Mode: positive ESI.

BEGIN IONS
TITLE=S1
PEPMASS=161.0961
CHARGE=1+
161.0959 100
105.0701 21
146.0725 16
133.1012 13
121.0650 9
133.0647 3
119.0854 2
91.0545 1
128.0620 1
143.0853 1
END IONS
The ion is C11H13O+. It comes off at 0.2 min.
Peaks: 91.0545 C7H7+ | 105.0701 C8H9+ | 119.0854 C9H11+ | 121.0650 C8H9O+ | 133.0647 C9H9O+ | 133.1012 C10H13+ | 143.0853 C11H11+ | 146.0725 C10H10O+• | 161.0959 C11H13O+ (precursor)

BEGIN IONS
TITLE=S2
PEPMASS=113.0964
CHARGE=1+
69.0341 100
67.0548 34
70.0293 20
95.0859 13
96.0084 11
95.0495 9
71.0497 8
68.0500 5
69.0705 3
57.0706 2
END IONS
Likely formula C7H12O ([M+H]+, ion C7H13O+). It comes off at 0.2 min.
Peaks: 67.0548 C5H7+ | 69.0341 C4H5O+ | 71.0497 C4H7O+ | 95.0859 C7H11+
Possible structures for C7H12O [M+H]+ (probability): 4-Heptenal, CCC=CCCC=O (0.26) | 1,6-Heptadien-4-ol, C=CCC(O)CC=C (0.04) | not listed (0.70)

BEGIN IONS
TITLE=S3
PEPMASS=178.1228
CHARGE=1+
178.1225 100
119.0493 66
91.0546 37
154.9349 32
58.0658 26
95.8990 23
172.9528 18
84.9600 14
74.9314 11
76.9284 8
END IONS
Likely formula C11H15NO ([M+H]+, ion C11H16NO+). It comes off at 0.3 min.
Peaks: 58.0658 C3H8N+ | 91.0546 C7H7+ | 119.0493 C8H7O+ | 178.1225 C11H16NO+ (precursor)

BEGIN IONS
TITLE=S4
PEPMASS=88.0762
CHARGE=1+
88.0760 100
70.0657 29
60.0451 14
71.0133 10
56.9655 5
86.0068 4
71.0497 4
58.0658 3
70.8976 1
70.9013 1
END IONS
Likely formula C4H9NO ([M+H]+, ion C4H10NO+). It comes off at 0.4 min.
Peaks: 58.0658 C3H8N+ | 60.0451 C2H6NO+ | 70.0657 C4H8N+ | 71.0497 C4H7O+ | 88.0760 C4H10NO+ (precursor)
Possible structures for C4H9NO [M+H]+ (probability): N-ethylacetamide, CCNC(C)=O (0.43) | 3-methylazetidin-2-ol, CC1CNC1O (0.06) | 1-methylazetidin-2-ol, CN1CCC1O (0.06) | 2-methylazetidin-2-ol, CC1(O)CCN1 (0.04) | not listed (0.41)

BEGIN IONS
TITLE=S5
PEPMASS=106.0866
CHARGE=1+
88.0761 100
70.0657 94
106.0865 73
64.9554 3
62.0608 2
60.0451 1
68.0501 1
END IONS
Best structure, with high confidence: Diethanolamine, OCCNCCO (C4H11NO2, [M+H]+). Likely class: Organonitrogen compounds. It comes off at 0.3 min.
Peaks: 70.0657 C4H8N+ | 88.0761 C4H10NO+ | 106.0865 C4H12NO2+ (precursor)
Possible structures for C4H11NO2 [M+H]+ (probability): Diethanolamine, OCCNCCO (0.92) | not listed (0.08)

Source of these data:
Acquired on: Q Exactive Plus
Method: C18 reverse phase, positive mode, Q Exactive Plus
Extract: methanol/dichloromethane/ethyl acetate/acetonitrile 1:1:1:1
Setting: city: Ladera Ranch
State: CA
Material: backyard soil
Data set: Universtiy of Oklahoma USA soils 2019
